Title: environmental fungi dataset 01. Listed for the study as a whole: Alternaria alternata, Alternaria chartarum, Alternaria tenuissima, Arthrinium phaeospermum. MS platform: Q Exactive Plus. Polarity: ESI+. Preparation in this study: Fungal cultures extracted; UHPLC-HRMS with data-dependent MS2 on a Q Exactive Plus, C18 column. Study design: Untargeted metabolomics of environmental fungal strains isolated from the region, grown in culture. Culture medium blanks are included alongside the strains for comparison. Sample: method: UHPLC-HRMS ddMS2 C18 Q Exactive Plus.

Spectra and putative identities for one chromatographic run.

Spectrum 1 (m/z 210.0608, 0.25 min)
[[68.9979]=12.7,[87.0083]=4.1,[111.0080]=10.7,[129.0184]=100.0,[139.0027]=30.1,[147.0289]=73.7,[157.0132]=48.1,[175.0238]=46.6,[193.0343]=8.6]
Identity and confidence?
C6H8O7, seen as [M+NH4]+. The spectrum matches Citric acid, O=C(O)CC(O)(CC(=O)O)C(=O)O (MSI level 2). Class: Organic acids and derivatives / Carboxylic acids and derivatives.
Peak formulas, by exact mass: 68.9979 C3HO2+; 87.0083 C3H3O3+; 111.0080 C5H3O3+; 129.0184 C5H5O4+; 147.0289 C5H7O5+; 157.0132 C6H5O5+; 175.0238 C6H7O6+; 193.0343 C6H9O7+

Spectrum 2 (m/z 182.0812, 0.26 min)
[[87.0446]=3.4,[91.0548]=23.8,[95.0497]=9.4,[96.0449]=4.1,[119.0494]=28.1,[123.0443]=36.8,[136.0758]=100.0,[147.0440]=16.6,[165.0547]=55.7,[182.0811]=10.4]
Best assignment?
The ion is best explained as C9H12NO3+.
Peak formulas, by exact mass: 91.0548 C7H7+; 95.0497 C6H7O+; 96.0449 C5H6NO+; 119.0494 C8H7O+; 123.0443 C7H7O2+; 136.0758 C8H10NO+; 147.0440 C9H7O2+; 165.0547 C9H9O3+; 182.0811 C9H12NO3+ (precursor)

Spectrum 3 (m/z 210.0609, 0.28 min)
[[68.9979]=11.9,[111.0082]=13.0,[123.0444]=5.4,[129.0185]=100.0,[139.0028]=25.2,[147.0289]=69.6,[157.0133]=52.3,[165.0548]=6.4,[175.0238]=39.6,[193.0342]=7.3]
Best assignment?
Level 2: Citric acid | C6H8O7 | [M+NH4]+ | O=C(O)CC(O)(CC(=O)O)C(=O)O. (Carboxylic acids and derivatives).
Peak formulas, by exact mass: 68.9979 C3HO2+; 111.0082 C5H3O3+; 129.0185 C5H5O4+; 147.0289 C5H7O5+; 157.0133 C6H5O5+; 175.0238 C6H7O6+; 193.0342 C6H9O7+

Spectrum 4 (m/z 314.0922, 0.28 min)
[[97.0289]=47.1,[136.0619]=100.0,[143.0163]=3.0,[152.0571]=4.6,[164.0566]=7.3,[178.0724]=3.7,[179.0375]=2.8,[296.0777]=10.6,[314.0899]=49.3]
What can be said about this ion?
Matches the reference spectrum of 5'-Deoxy-5'-(methylsulfinyl)adenosine. Formula C11H15N5O4S, ion [M+H]+, structure CS(=O)CC1OC(n2cnc3c(N)ncnc32)C(O)C1O. Class: Nucleosides, nucleotides, and analogues > 5'-deoxyribonucleosides.
Peak formulas, by exact mass: 97.0289 C5H5O2+; 136.0619 C5H6N5+ protonated adenine; 143.0163 C6H7O2S+; 164.0566 C6H6N5O+; 178.0724 C7H8N5O+; 314.0899 C11H16N5O4S+ (precursor)

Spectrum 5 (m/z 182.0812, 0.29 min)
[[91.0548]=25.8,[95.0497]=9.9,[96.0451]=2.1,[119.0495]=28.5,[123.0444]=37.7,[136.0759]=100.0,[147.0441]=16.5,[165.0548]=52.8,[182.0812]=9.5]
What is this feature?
Precursor ion composition C9H12NO3+; no structure assigned.
Peak formulas, by exact mass: 91.0548 C7H7+; 95.0497 C6H7O+; 119.0495 C8H7O+; 123.0444 C7H7O2+; 136.0759 C8H10NO+; 147.0441 C9H7O2+; 165.0548 C9H9O3+; 182.0812 C9H12NO3+ (precursor)

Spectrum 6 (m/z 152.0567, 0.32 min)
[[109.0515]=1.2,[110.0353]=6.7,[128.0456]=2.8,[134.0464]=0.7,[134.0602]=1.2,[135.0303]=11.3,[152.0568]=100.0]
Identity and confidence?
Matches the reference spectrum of guanine. Formula C5H5N5O, ion [M+H]+, structure Nc1nc(=O)c2[nH]cnc2[nH]1. Class: Organoheterocyclic compounds / Imidazopyrimidines.
Peak formulas, by exact mass: 109.0515 C4H5N4+; 110.0353 C4H4N3O+; 134.0464 C5H4N5+; 135.0303 C5H3N4O+; 152.0568 C5H6N5O+ (precursor)

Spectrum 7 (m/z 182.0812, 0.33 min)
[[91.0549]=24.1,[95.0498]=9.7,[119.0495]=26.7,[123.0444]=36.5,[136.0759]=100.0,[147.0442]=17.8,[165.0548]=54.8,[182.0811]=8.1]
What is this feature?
Formula only (level 4): ion C9H12NO3+; adduct uncertain.
Peak formulas, by exact mass: 91.0549 C7H7+; 95.0498 C6H7O+; 119.0495 C8H7O+; 123.0444 C7H7O2+; 136.0759 C8H10NO+; 147.0442 C9H7O2+; 165.0548 C9H9O3+; 182.0811 C9H12NO3+ (precursor)

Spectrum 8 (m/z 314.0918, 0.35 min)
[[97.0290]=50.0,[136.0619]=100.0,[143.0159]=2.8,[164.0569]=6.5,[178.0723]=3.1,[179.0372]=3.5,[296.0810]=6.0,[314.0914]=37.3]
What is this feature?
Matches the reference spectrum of 5'-Deoxy-5'-(methylsulfinyl)adenosine. Formula C11H15N5O4S, ion [M+H]+, structure n1(C2OC(CS(C)=O)C(O)C2O)cnc2c(N)ncnc21. Isomers are not excluded. Belongs to 5'-deoxyribonucleosides.
Peak formulas, by exact mass: 97.0290 C5H5O2+; 136.0619 C5H6N5+ protonated adenine; 143.0159 C6H7O2S+; 164.0569 C6H6N5O+; 178.0723 C7H8N5O+; 314.0914 C11H16N5O4S+ (precursor)

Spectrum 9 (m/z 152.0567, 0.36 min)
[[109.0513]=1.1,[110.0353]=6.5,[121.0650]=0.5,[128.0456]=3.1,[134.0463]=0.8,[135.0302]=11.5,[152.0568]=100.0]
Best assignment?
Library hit: guanine; C5H5N5O; [M+H]+; [nH]1c(N)nc(=O)c2[nH]cnc12. Belongs to Organoheterocyclic compounds / Imidazopyrimidines.
Peak formulas, by exact mass: 109.0513 C4H5N4+; 110.0353 C4H4N3O+; 134.0463 C5H4N5+; 135.0302 C5H3N4O+; 152.0568 C5H6N5O+ (precursor)

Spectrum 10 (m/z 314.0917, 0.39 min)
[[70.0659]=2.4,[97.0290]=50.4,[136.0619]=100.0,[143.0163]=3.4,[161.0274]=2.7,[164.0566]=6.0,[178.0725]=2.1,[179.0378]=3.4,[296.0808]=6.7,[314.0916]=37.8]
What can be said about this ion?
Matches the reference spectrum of 5'-Deoxy-5'-(methylsulfinyl)adenosine. Formula C11H15N5O4S, ion [M+H]+, structure OC1C(CS(C)=O)OC(n2cnc3c(N)ncnc32)C1O. Regioisomers cannot be ruled out by MS2. Belongs to 5'-deoxyribonucleosides.
Peak formulas, by exact mass: 70.0659 C4H8N+; 97.0290 C5H5O2+; 136.0619 C5H6N5+ protonated adenine; 143.0163 C6H7O2S+; 164.0566 C6H6N5O+; 178.0725 C7H8N5O+; 314.0916 C11H16N5O4S+ (precursor)

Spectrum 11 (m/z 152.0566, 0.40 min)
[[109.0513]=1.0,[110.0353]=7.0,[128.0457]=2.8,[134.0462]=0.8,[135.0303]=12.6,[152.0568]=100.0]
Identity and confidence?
Putatively guanine (C5H5N5O, [M+H]+): c12[nH]cnc1[nH]c(N)nc2=O. Compound class: Imidazopyrimidines.
Peak formulas, by exact mass: 109.0513 C4H5N4+; 110.0353 C4H4N3O+; 134.0462 C5H4N5+; 135.0303 C5H3N4O+; 152.0568 C5H6N5O+ (precursor)

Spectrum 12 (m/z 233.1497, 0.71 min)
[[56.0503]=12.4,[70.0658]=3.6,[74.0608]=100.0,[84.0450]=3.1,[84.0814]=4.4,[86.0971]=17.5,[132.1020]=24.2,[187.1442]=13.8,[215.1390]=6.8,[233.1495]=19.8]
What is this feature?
Neutral formula C10H20N2O4 ([M+H]+); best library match Threonylleucine, SMILES CC(C)CC(NC(=O)C(N)C(C)O)C(=O)O. No standard was run, so an isomer is possible. Belongs to Carboxylic acids and derivatives.
Peak formulas, by exact mass: 56.0503 C3H6N+; 70.0658 C4H8N+; 74.0608 C3H8NO+; 84.0450 C4H6NO+; 84.0814 C5H10N+; 86.0971 C5H12N+; 132.1020 C6H14NO2+; 187.1442 C9H19N2O2+; 215.1390 C10H19N2O3+; 233.1495 C10H21N2O4+ (precursor)

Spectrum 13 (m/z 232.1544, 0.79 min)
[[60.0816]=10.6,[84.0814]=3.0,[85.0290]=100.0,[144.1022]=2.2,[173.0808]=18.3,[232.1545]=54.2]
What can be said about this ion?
C11H22NO4, seen as [M]+: CAR 4:0. Class: acylcarnitine.
Peak formulas, by exact mass: 60.0816 C3H10N+; 85.0290 C4H5O2+; 144.1022 C7H14NO2+; 173.0808 C8H13O4+; 232.1545 C11H22NO4+ (precursor)

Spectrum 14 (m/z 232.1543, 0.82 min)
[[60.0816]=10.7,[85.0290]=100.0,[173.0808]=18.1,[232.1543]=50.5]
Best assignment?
CAR 4:0, C11H22NO4, [M]+ (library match). Belongs to acylcarnitine.
Peak formulas, by exact mass: 60.0816 C3H10N+; 85.0290 C4H5O2+; 173.0808 C8H13O4+; 232.1543 C11H22NO4+ (precursor)

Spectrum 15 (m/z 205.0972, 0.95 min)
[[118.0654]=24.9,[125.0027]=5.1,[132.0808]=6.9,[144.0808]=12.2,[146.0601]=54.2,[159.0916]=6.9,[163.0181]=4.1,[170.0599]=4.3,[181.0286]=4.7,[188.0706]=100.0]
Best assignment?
Neutral formula C11H12N2O2 ([M+H]+); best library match Tryptophan, SMILES NC(Cc1c[nH]c2ccccc12)C(=O)O. Alternative with the same formula: O=C(O)CNCc1c[nH]c2ccccc12. Compound class: Organoheterocyclic compounds / Indoles and derivatives.
Peak formulas, by exact mass: 118.0654 C8H8N+; 132.0808 C9H10N+; 144.0808 C10H10N+; 146.0601 C9H8NO+; 159.0916 C10H11N2+; 170.0599 C11H8NO+; 188.0706 C11H10NO2+

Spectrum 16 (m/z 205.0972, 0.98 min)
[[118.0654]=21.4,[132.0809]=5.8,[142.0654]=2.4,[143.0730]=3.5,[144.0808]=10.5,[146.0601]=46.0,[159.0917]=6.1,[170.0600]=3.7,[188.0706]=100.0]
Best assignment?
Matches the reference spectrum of Tryptophan. Formula C11H12N2O2, ion [M+H]+, structure NC(Cc1c[nH]c2ccccc12)C(=O)O. Ambiguous: O=C(O)CNCc1c[nH]c2ccccc12 fits too. Belongs to Organoheterocyclic compounds > Indoles and derivatives.
Peak formulas, by exact mass: 118.0654 C8H8N+; 132.0809 C9H10N+; 142.0654 C10H8N+; 144.0808 C10H10N+; 146.0601 C9H8NO+; 159.0917 C10H11N2+; 170.0600 C11H8NO+; 188.0706 C11H10NO2+

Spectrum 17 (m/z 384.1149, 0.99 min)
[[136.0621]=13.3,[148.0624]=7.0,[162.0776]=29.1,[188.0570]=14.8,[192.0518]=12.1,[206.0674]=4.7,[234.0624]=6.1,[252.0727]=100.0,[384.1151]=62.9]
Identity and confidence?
Putatively S-N6-succinyladenosine (C14H17N5O8, [M+H]+): O=C(O)CC(Nc1ncnc2c1ncn2C1OC(CO)C(O)C1O)C(=O)O. Belongs to Nucleosides, nucleotides, and analogues / Purine nucleosides.
Peak formulas, by exact mass: 136.0621 C5H6N5+ protonated adenine; 148.0624 C6H6N5+; 162.0776 C7H8N5+; 188.0570 C8H6N5O+; 384.1151 C14H18N5O8+ (precursor)

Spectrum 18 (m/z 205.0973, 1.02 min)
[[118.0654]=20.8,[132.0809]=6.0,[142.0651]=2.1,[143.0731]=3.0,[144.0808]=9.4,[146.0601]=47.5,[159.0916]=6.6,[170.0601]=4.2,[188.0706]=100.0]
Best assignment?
Neutral formula C11H12N2O2 ([M+H]+); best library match Tryptophan, SMILES NC(Cc1c[nH]c2ccccc12)C(=O)O. The spectrum does not separate it from O=C(O)CNCc1c[nH]c2ccccc12. Belongs to Organoheterocyclic compounds > Indoles and derivatives.
Peak formulas, by exact mass: 118.0654 C8H8N+; 132.0809 C9H10N+; 142.0651 C10H8N+; 144.0808 C10H10N+; 146.0601 C9H8NO+; 159.0916 C10H11N2+; 170.0601 C11H8NO+; 188.0706 C11H10NO2+

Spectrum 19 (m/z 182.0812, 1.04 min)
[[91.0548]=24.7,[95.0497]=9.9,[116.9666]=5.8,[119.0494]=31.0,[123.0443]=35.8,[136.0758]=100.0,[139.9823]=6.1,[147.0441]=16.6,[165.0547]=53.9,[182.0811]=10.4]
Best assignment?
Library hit: Tyrosine; C9H11NO3; [M+H]+; NC(Cc1ccc(O)cc1)C(=O)O. Class: Organic acids and derivatives > Carboxylic acids and derivatives.
Peak formulas, by exact mass: 91.0548 C7H7+; 95.0497 C6H7O+; 119.0494 C8H7O+; 123.0443 C7H7O2+; 136.0758 C8H10NO+; 147.0441 C9H7O2+; 165.0547 C9H9O3+; 182.0811 C9H12NO3+ (precursor)

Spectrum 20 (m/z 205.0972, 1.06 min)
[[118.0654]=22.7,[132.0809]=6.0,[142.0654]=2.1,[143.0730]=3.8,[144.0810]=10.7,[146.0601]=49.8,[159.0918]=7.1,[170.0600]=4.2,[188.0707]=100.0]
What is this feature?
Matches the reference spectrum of Tryptophan. Formula C11H12N2O2, ion [M+H]+, structure NC(Cc1c[nH]c2ccccc12)C(=O)O. The isomer O=C(O)CNCc1c[nH]c2ccccc12 fits about as well. Class: Organoheterocyclic compounds > Indoles and derivatives.
Peak formulas, by exact mass: 118.0654 C8H8N+; 132.0809 C9H10N+; 142.0654 C10H8N+; 144.0810 C10H10N+; 146.0601 C9H8NO+; 159.0918 C10H11N2+; 170.0600 C11H8NO+; 188.0707 C11H10NO2+

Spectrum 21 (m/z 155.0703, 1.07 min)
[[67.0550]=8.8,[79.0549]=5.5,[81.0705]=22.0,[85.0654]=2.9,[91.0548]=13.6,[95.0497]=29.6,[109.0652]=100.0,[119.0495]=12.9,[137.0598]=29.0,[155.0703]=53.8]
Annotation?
C8H10O3, [M+H]+: Terrein or an isomer (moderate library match). CCCC1CC(=O)C(=O)C1=O Alternative with the same formula: CC=CC1=CC(=O)C(O)C1O.
Peak formulas, by exact mass: 79.0549 C6H7+; 81.0705 C6H9+; 91.0548 C7H7+; 95.0497 C6H7O+; 109.0652 C7H9O+; 119.0495 C8H7O+; 137.0598 C8H9O2+; 155.0703 C8H11O3+ (precursor)

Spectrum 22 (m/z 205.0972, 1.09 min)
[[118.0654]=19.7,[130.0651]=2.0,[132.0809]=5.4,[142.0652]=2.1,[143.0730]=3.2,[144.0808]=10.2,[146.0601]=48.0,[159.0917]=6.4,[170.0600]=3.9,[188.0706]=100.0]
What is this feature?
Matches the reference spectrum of Tryptophan. Formula C11H12N2O2, ion [M+H]+, structure NC(Cc1c[nH]c2ccccc12)C(=O)O. Could also be O=C(O)CNCc1c[nH]c2ccccc12. Compound class: Organoheterocyclic compounds / Indoles and derivatives.
Peak formulas, by exact mass: 118.0654 C8H8N+; 130.0651 C9H8N+; 132.0809 C9H10N+; 142.0652 C10H8N+; 144.0808 C10H10N+; 146.0601 C9H8NO+; 159.0917 C10H11N2+; 170.0600 C11H8NO+; 188.0706 C11H10NO2+

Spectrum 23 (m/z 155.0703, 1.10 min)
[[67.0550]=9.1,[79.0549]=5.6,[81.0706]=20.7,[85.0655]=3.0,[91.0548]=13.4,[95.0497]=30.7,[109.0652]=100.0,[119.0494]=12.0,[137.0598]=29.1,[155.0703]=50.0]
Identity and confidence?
Putatively Terrein (C8H10O3, [M+H]+): CCCC1CC(=O)C(=O)C1=O The spectrum does not separate it from CC=CC1=CC(=O)C(O)C1O.
Peak formulas, by exact mass: 79.0549 C6H7+; 81.0706 C6H9+; 91.0548 C7H7+; 95.0497 C6H7O+; 109.0652 C7H9O+; 119.0494 C8H7O+; 137.0598 C8H9O2+; 155.0703 C8H11O3+ (precursor)

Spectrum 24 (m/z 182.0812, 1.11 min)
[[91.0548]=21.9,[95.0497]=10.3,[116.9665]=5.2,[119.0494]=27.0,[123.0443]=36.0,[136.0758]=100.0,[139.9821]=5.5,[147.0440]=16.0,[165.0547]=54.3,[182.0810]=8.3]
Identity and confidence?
Precursor ion composition C9H12NO3+; no structure assigned.
Peak formulas, by exact mass: 91.0548 C7H7+; 95.0497 C6H7O+; 119.0494 C8H7O+; 123.0443 C7H7O2+; 136.0758 C8H10NO+; 147.0440 C9H7O2+; 165.0547 C9H9O3+; 182.0810 C9H12NO3+ (precursor)

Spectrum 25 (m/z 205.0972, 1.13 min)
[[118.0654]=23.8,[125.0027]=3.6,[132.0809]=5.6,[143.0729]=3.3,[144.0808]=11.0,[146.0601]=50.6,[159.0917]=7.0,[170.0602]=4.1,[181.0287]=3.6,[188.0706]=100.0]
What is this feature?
Putatively Tryptophan (C11H12N2O2, [M+H]+): NC(Cc1c[nH]c2ccccc12)C(=O)O The spectrum does not separate it from O=C(O)CNCc1c[nH]c2ccccc12. Belongs to Organoheterocyclic compounds / Indoles and derivatives.
Peak formulas, by exact mass: 118.0654 C8H8N+; 132.0809 C9H10N+; 144.0808 C10H10N+; 146.0601 C9H8NO+; 159.0917 C10H11N2+; 170.0602 C11H8NO+; 188.0706 C11H10NO2+

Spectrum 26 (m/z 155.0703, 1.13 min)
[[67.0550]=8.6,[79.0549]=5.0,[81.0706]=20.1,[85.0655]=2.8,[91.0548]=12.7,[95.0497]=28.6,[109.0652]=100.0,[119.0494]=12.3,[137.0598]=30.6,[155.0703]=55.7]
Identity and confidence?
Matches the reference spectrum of Terrein. Formula C8H10O3, ion [M+H]+, structure CCCC1CC(=O)C(=O)C1=O. Ambiguous: CC=CC1=CC(=O)C(O)C1O fits too.
Peak formulas, by exact mass: 79.0549 C6H7+; 81.0706 C6H9+; 91.0548 C7H7+; 95.0497 C6H7O+; 109.0652 C7H9O+; 119.0494 C8H7O+; 137.0598 C8H9O2+; 155.0703 C8H11O3+ (precursor)

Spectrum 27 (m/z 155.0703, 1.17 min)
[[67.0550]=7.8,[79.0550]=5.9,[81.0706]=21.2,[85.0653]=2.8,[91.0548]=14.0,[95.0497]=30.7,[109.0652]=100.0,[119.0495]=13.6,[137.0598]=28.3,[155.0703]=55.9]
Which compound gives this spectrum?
Level 2: Terrein | C8H10O3 | [M+H]+ | CC=CC1=CC(=O)C(O)C1O Alternative with the same formula: CCCC1CC(=O)C(=O)C1=O. Class: Organooxygen compounds.
Peak formulas, by exact mass: 79.0550 C6H7+; 81.0706 C6H9+; 91.0548 C7H7+; 95.0497 C6H7O+; 109.0652 C7H9O+; 119.0495 C8H7O+; 137.0598 C8H9O2+; 155.0703 C8H11O3+ (precursor)

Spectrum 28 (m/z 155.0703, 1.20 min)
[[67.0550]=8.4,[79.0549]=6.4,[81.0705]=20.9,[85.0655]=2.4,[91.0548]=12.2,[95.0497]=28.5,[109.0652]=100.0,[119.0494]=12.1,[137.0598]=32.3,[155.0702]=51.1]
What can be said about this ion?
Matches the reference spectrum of Terrein. Formula C8H10O3, ion [M+H]+, structure CCCC1CC(=O)C(=O)C1=O. Could also be CC=CC1=CC(=O)C(O)C1O.
Peak formulas, by exact mass: 79.0549 C6H7+; 81.0705 C6H9+; 91.0548 C7H7+; 95.0497 C6H7O+; 109.0652 C7H9O+; 119.0494 C8H7O+; 137.0598 C8H9O2+; 155.0702 C8H11O3+ (precursor)

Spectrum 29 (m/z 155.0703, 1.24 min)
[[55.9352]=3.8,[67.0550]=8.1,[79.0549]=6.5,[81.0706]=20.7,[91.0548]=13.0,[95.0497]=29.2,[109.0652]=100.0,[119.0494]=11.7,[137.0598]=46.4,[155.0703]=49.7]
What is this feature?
C8H10O3, seen as [M+H]+. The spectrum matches Terrein, CC=CC1=CC(=O)C(O)C1O (MSI level 2). Could also be CCCC1CC(=O)C(=O)C1=O. Class: Organooxygen compounds.
Peak formulas, by exact mass: 79.0549 C6H7+; 81.0706 C6H9+; 91.0548 C7H7+; 95.0497 C6H7O+; 109.0652 C7H9O+; 119.0494 C8H7O+; 137.0598 C8H9O2+; 155.0703 C8H11O3+ (precursor)

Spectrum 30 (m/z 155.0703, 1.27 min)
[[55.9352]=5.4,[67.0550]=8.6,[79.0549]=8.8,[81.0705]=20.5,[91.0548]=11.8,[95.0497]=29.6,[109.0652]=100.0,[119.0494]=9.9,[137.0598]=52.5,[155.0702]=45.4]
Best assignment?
C8H10O3, [M+H]+: Terrein or an isomer (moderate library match). CCCC1CC(=O)C(=O)C1=O Alternative with the same formula: CC=CC1=CC(=O)C(O)C1O.
Peak formulas, by exact mass: 79.0549 C6H7+; 81.0705 C6H9+; 91.0548 C7H7+; 95.0497 C6H7O+; 109.0652 C7H9O+; 119.0494 C8H7O+; 137.0598 C8H9O2+; 155.0702 C8H11O3+ (precursor)

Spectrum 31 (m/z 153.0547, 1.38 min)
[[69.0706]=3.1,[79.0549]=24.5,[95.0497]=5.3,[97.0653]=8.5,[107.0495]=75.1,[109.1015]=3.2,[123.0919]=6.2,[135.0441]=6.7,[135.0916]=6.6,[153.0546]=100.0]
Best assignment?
[M+H]+ of C8H8O3. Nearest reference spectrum 4-hydroxyphenylacetic acid, OC(=O)Cc1ccc(O)cc1; the fit is partial, so an isomer is as likely. The isomer 2-(hydroxymethyl)benzoic acid (O=C(O)c1ccccc1CO) fits about as well. Class: Benzenoids > Phenols.
Peak formulas, by exact mass: 79.0549 C6H7+; 95.0497 C6H7O+; 97.0653 C6H9O+; 107.0495 C7H7O+; 135.0441 C8H7O2+; 153.0546 C8H9O3+ (precursor)

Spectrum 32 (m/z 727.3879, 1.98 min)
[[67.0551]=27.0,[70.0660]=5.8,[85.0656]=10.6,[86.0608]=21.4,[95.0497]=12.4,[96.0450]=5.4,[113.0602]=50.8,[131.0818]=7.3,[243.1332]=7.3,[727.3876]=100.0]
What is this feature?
desferricoprogen B, C33H54N6O12, [M+H]+, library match (level 2). SMILES CC(=CC(=O)N(O)CCCC(N)C(=O)OCCC(C)=CC(=O)N(O)CCCC1NC(=O)C(CCCN(O)C(=O)C=C(C)CCO)NC1=O)CCO. Belongs to Organic acids and derivatives / Carboxylic acids and derivatives.
Peak formulas, by exact mass: 67.0551 C5H7+; 70.0660 C4H8N+; 85.0656 C5H9O+ from *C=C(C)CCO; 86.0608 C4H8NO+; 95.0497 C6H7O+; 96.0450 C5H6NO+; 113.0602 C6H9O2+ from *C(=O)C=C(C)CCO; 131.0818 C5H11N2O2+; 243.1332 C9H17N5O3+•; 727.3876 C33H55N6O12+ (precursor)

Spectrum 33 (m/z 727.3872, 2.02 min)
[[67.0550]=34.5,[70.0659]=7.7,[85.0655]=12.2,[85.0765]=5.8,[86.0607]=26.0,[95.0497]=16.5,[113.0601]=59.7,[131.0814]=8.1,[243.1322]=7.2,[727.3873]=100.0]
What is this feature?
desferricoprogen B, C33H54N6O12, [M+H]+, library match (level 2). SMILES C1(=O)NC(CCCN(O)C(=O)C=C(C)CCOC(=O)C(N)CCCN(O)C(=O)C=C(C)CCO)C(=O)NC1CCCN(O)C(=O)C=C(C)CCO. Belongs to Organic acids and derivatives > Carboxylic acids and derivatives.
Peak formulas, by exact mass: 67.0550 C5H7+; 70.0659 C4H8N+; 85.0655 C5H9O+ from *C=C(C)CCO; 85.0765 C4H9N2+; 86.0607 C4H8NO+; 95.0497 C6H7O+; 113.0601 C6H9O2+ from *C(=O)C=C(C)CCO; 131.0814 C5H11N2O2+; 727.3873 C33H55N6O12+ (precursor)

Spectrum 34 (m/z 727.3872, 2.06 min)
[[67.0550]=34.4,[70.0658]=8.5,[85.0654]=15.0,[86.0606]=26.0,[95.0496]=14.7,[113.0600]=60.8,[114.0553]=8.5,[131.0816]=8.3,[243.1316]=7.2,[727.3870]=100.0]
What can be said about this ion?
C33H54N6O12, seen as [M+H]+. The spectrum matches desferricoprogen B, CC(=CC(=O)N(O)CCCC(N)C(=O)OCCC(C)=CC(=O)N(O)CCCC1NC(=O)C(CCCN(O)C(=O)C=C(C)CCO)NC1=O)CCO (MSI level 2). Class: Carboxylic acids and derivatives.
Peak formulas, by exact mass: 67.0550 C5H7+; 70.0658 C4H8N+; 85.0654 C5H9O+ from *C=C(C)CCO; 86.0606 C4H8NO+; 95.0496 C6H7O+; 113.0600 C6H9O2+ from *C(=O)C=C(C)CCO; 114.0553 C5H8NO2+; 131.0816 C5H11N2O2+; 243.1316 C6H19N4O6+; 727.3870 C33H55N6O12+ (precursor)

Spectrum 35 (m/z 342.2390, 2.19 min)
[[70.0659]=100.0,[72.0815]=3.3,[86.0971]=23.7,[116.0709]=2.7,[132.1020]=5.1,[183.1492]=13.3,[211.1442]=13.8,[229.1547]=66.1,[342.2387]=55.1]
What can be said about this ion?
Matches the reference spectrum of diprotin A. Formula C17H31N3O4, ion [M+H]+, structure O=C(O)C(NC(=O)C1CCCN1C(=O)C(N)C(C)CC)C(C)CC. No standard was run, so an isomer is possible. Class: Organic acids and derivatives > Carboxylic acids and derivatives.
Peak formulas, by exact mass: 70.0659 C4H8N+; 86.0971 C5H12N+; 132.1020 C6H14NO2+; 183.1492 C10H19N2O+; 211.1442 C11H19N2O2+; 229.1547 C11H21N2O3+; 342.2387 C17H32N3O4+ (precursor)

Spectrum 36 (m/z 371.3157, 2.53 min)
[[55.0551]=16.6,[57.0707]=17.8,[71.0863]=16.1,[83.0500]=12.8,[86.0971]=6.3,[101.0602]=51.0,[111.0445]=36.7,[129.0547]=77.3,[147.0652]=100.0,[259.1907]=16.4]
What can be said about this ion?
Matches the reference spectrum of Di(2-ethylhexyl) adipate. Formula C22H42O4, ion [M+H]+, structure CCCCC(CC)COC(=O)CCCCC(=O)OCC(CC)CCCC. Belongs to Lipids and lipid-like molecules / Fatty Acyls.
Peak formulas, by exact mass: 55.0551 C4H7+; 57.0707 C4H9+ from *CCCC; 71.0863 C5H11+; 83.0500 C5H7O+; 101.0602 C5H9O2+; 111.0445 C6H7O2+; 129.0547 C6H9O3+; 147.0652 C6H11O4+; 259.1907 C14H27O4+ from *OC(=O)CCCCC(=O)OCC(CC)CCCC

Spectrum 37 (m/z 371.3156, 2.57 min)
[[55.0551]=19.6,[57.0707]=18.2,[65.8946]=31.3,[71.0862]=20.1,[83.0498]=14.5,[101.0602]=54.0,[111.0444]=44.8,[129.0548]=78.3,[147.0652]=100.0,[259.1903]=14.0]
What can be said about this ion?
Neutral formula C22H42O4 ([M+H]+); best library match Di(2-ethylhexyl) adipate, SMILES CCCCC(CC)COC(=O)CCCCC(=O)OCC(CC)CCCC. Compound class: Lipids and lipid-like molecules / Fatty Acyls.
Peak formulas, by exact mass: 55.0551 C4H7+; 57.0707 C4H9+ from *CCCC; 71.0862 C5H11+; 83.0498 C5H7O+; 101.0602 C5H9O2+; 111.0444 C6H7O2+; 129.0548 C6H9O3+; 147.0652 C6H11O4+; 259.1903 C14H27O4+ from *OC(=O)CCCCC(=O)OCC(CC)CCCC

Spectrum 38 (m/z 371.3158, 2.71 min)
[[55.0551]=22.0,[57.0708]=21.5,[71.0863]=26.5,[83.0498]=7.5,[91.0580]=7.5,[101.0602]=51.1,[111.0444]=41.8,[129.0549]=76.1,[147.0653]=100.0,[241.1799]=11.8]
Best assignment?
Neutral formula C22H42O4 ([M+H]+); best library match Di(2-ethylhexyl) adipate, SMILES C(CC)(CCCC)COC(=O)CCCCC(=O)OCC(CC)CCCC. Belongs to Lipids and lipid-like molecules / Fatty Acyls.
Peak formulas, by exact mass: 55.0551 C4H7+; 57.0708 C4H9+ from *CCCC; 71.0863 C5H11+; 83.0498 C5H7O+; 101.0602 C5H9O2+; 111.0444 C6H7O2+; 129.0549 C6H9O3+; 147.0653 C6H11O4+; 241.1799 C14H25O3+ from *C(=O)CCCCC(=O)OCC(CC)CCCC
